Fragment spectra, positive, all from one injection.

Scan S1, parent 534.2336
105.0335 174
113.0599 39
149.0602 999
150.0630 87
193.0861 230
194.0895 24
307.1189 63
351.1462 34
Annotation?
Ion C27H36NO10+, likely [M+NH4]+ of C27H32O10; structure open. Likely class: Benzene and substituted derivatives. Estimated probability 0.97. tR 5.1 min.
Peak assignments: 193.0861: C11H13O3+ | 149.0602: C9H9O2+ | 105.0335: C7H5O+
Possible structures for C27H32O10 [M+NH4]+ (probability): O=C(CCCC(=O)OCCOCCOC(=O)c1ccccc1)OCCOCCOC(=O)c1ccccc1 (in silico) (20%) | other (80%)

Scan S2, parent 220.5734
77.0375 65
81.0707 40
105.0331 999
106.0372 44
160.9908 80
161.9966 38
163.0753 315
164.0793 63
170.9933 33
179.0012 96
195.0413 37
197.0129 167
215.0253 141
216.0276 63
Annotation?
No confident match or formula. tR 5.5 min.

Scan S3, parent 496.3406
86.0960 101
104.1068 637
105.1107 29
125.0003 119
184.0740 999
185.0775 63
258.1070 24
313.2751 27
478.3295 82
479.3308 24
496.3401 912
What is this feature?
LPC 16:0, C24H50NO7P, [M+H]+; lysophosphatidylcholine by its class-specific fragments. tR 5.2 min.
Peak assignments: 496.3401: precursor | 478.3295: C24H49NO6P+ (loss of H2O) | 184.0740: C5H15NO4P+ | 125.0003: C2H6O4P+ | 104.1068: C5H14NO+ | 86.0960: C5H12N+

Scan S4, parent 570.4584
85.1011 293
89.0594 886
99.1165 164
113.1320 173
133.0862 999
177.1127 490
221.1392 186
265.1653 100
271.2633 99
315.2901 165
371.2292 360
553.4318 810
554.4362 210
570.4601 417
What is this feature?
Ion C29H64NO9+, likely [M+NH4]+ of C29H60O9; structure open. Likely class: Organooxygen compounds. Estimated probability 0.95. tR 5.9 min.
Peak assignments: 570.4601: precursor | 553.4318: C29H61O9+ (loss of NH3) | 271.2633: C17H35O2+ | 265.1653: C12H25O6+ | 177.1127: C8H17O4+ | 133.0862: C6H13O3+ | 113.1320: C8H17+ | 99.1165: C7H15+ | 89.0594: C4H9O2+ | 85.1011: C6H13+
Possible structures for C29H60O9 [M+NH4]+ (probability): CCCCCCCCCCCCCOCCOCCOCCOCCOCCOCCOCCOCCO (33%) | CC(C)CCCCCCCCCCOCCOCCOCCOCCOCCOCCOCCOCCO (7%) | other (60%)

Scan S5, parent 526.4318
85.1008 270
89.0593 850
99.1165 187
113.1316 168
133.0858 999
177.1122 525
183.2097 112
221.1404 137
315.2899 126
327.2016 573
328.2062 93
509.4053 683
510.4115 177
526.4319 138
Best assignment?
Ion C27H60NO8+, likely [M+NH4]+ of C27H56O8; structure open. Likely class: Organooxygen compounds. Estimated probability 0.92. tR 6.0 min.
Peak assignments: 526.4319: precursor | 509.4053: C27H57O8+ (loss of NH3) | 327.2016: C14H31O8+ | 183.2097: C13H27+ | 113.1316: C8H17+ | 99.1165: C7H15+ | 85.1008: C6H13+
Possible structures for C27H56O8 [M+NH4]+ (probability): CCCCCCCCCCCCCOCCOCCOCCOCCOCCOCCOCCO (30%) | CC(C)CCCCCCCCCCOCCOCCOCCOCCOCCOCCOCCO (16%) | other (54%)

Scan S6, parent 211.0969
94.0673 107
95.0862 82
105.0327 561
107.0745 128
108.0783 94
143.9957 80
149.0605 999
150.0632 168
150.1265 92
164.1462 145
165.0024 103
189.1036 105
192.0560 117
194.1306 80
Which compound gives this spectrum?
Ion formula C11H15O4+; adduct and structure open. Estimated probability 0.93. tR 4.3 min.
Peak assignments: 149.0605: C9H9O2+ (loss of C2H6O2) | 105.0327: C7H5O+ | 95.0862: C7H11+
Possible structures for C11H14O4 [M+H]+ (probability): 2-(2-Hydroxyethoxy)ethyl benzoate, O=C(OCCOCCO)c1ccccc1 (12%) | other (88%)

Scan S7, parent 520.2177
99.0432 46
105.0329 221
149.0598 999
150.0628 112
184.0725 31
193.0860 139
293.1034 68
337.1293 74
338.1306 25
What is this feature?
Ion C26H34NO10+, likely [M+NH4]+ of C26H30O10; structure open. Likely class: Benzene and substituted derivatives. Estimated probability 0.97. tR 4.8 min.
Peak assignments: 193.0860: C11H13O3+ | 149.0598: C9H9O2+ | 105.0329: C7H5O+ | 99.0432: C5H7O2+
Possible structures for C26H30O10 [M+NH4]+ (probability): O=C(CCC(=O)OCCOCCOC(=O)c1ccccc1)OCCOCCOC(=O)c1ccccc1 (in silico) (23%) | other (77%)

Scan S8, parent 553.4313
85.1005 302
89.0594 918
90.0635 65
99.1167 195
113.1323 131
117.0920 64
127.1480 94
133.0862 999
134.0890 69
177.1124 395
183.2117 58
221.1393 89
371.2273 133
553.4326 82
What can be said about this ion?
Ion C29H61O9+, likely [M+H]+ of C29H60O9; structure open. Likely class: Organooxygen compounds. Estimated probability 0.96. tR 6.0 min.
Peak assignments: 553.4326: precursor | 371.2273: C16H35O9+ | 177.1124: C8H17O4+ | 133.0862: C6H13O3+ | 127.1480: C9H19+ | 113.1323: C8H17+ | 99.1167: C7H15+ | 89.0594: C4H9O2+ | 85.1005: C6H13+
Possible structures for C29H60O9 [M+H]+ (probability): CCCCCCCCCCCCCOCCOCCOCCOCCOCCOCCOCCOCCO (36%) | CC(C)CCCCCCCCCCOCCOCCOCCOCCOCCOCCOCCOCCO (5%) | other (59%)

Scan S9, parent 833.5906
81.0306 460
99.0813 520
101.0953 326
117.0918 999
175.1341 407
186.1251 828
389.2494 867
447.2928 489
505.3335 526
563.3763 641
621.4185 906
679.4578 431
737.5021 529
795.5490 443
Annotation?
Not annotated. tR 8.8 min.

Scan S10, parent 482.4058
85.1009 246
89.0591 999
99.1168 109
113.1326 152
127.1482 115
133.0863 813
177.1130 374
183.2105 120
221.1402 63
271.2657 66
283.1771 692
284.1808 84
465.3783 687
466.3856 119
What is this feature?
Ion C25H56NO7+, likely [M+NH4]+ of C25H52O7; structure open. Likely class: Organooxygen compounds. Estimated probability 0.99. tR 6.1 min.
Peak assignments: 465.3783: C25H53O7+ (loss of NH3) | 183.2105: C13H27+ | 127.1482: C9H19+ | 113.1326: C8H17+ | 99.1168: C7H15+ | 85.1009: C6H13+
Possible structures for C25H52O7 [M+NH4]+ (probability): CCCCCCCCCCCCCOCCOCCOCCOCCOCCOCCO (30%) | CC(C)CCCCCCCCCCOCCOCCOCCOCCOCCOCCO (9%) | other (61%)

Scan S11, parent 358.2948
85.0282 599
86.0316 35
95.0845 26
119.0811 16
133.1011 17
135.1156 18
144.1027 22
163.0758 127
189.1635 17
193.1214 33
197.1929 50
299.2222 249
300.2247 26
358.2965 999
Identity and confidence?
Level 3: CAR 13:0 | C20H39NO4 | [M+H]+. tR 4.3 min.
Peak assignments: 358.2965: precursor | 299.2222: C17H31O4+ (loss of C3H9N) | 193.1214: C12H17O2+ | 163.0758: C10H11O2+ | 95.0845: C7H11+ | 85.0282: C4H5O2+

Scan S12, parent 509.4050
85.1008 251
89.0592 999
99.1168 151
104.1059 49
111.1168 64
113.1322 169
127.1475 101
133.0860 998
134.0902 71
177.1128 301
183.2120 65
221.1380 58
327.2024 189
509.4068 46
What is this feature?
Ion C27H57O8+, likely [M+H]+ of C27H56O8; structure open. Likely class: Organooxygen compounds. Estimated probability 0.98. tR 6.0 min.
Peak assignments: 509.4068: precursor | 327.2024: C14H31O8+ | 127.1475: C9H19+ | 113.1322: C8H17+ | 111.1168: C8H15+ | 99.1168: C7H15+ | 85.1008: C6H13+
Possible structures for C27H56O8 [M+H]+ (probability): CCCCCCCCCCCCCOCCOCCOCCOCCOCCOCCOCCO (13%) | CC(C)CCCCCCCCCCOCCOCCOCCOCCOCCOCCOCCO (9%) | other (78%)

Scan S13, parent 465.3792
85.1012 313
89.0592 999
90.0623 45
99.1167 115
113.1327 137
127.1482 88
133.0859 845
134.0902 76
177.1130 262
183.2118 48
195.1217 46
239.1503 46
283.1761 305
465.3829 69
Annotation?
Ion C25H53O7+, likely [M+H]+ of C25H52O7; structure open. Likely class: Organooxygen compounds. Estimated probability 0.99. tR 6.0 min.
Peak assignments: 465.3829: precursor | 195.1217: C8H19O5+ | 127.1482: C9H19+ | 113.1327: C8H17+ | 99.1167: C7H15+ | 85.1012: C6H13+
Possible structures for C25H52O7 [M+H]+ (probability): CCCCCCCCCCCCCOCCOCCOCCOCCOCCOCCO (30%) | CC(C)CCCCCCCCCCOCCOCCOCCOCCOCCOCCO (5%) | other (65%)

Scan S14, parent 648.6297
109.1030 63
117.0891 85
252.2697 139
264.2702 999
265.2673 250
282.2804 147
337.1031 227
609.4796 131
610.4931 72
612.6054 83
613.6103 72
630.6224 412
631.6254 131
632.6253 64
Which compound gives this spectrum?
Level 3: Cer 18:1;O2/24:1 | C42H81NO3 | [M+H]+. Double-bond positions are not determined. tR 9.7 min.
Peak assignments: 612.6054: C42H78NO+ (loss of 2 H2O)

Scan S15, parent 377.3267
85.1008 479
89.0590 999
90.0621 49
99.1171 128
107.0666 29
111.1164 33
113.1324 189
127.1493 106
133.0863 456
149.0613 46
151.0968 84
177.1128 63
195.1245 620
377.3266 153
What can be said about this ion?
Ion C21H45O5+, likely [M+H]+ of C21H44O5; structure open. Likely class: Organooxygen compounds. Estimated probability 0.99. tR 6.0 min.
Peak assignments: 151.0968: C6H15O4+ | 113.1324: C8H17+ | 99.1171: C7H15+ | 85.1008: C6H13+
Possible structures for C21H44O5 [M+H]+ (probability): 2-[2-[2-(2-tridecoxyethoxy)ethoxy]ethoxy]ethanol, CCCCCCCCCCCCCOCCOCCOCCOCCO (43%) | 2-[2-[2-[2-(11-methyldodecoxy)ethoxy]ethoxy]ethoxy]ethanol, CC(C)CCCCCCCCCCOCCOCCOCCOCCO (5%) | other (52%)

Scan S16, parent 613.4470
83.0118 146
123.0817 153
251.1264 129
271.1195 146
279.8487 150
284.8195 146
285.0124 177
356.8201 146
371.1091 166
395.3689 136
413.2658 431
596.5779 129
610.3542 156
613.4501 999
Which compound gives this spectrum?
No confident match or formula. tR 7.7 min.

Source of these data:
Organism or sample type: Homo sapiens
Acquired on: maXis
This injection: extract: ethanol extraction; recent antibiotic use: <1 month; clinical group: rotavirus vaccine non-responder; material: stool
Data set: CMI - UVA Fecal Metabolomics 10.11.2018
Accession: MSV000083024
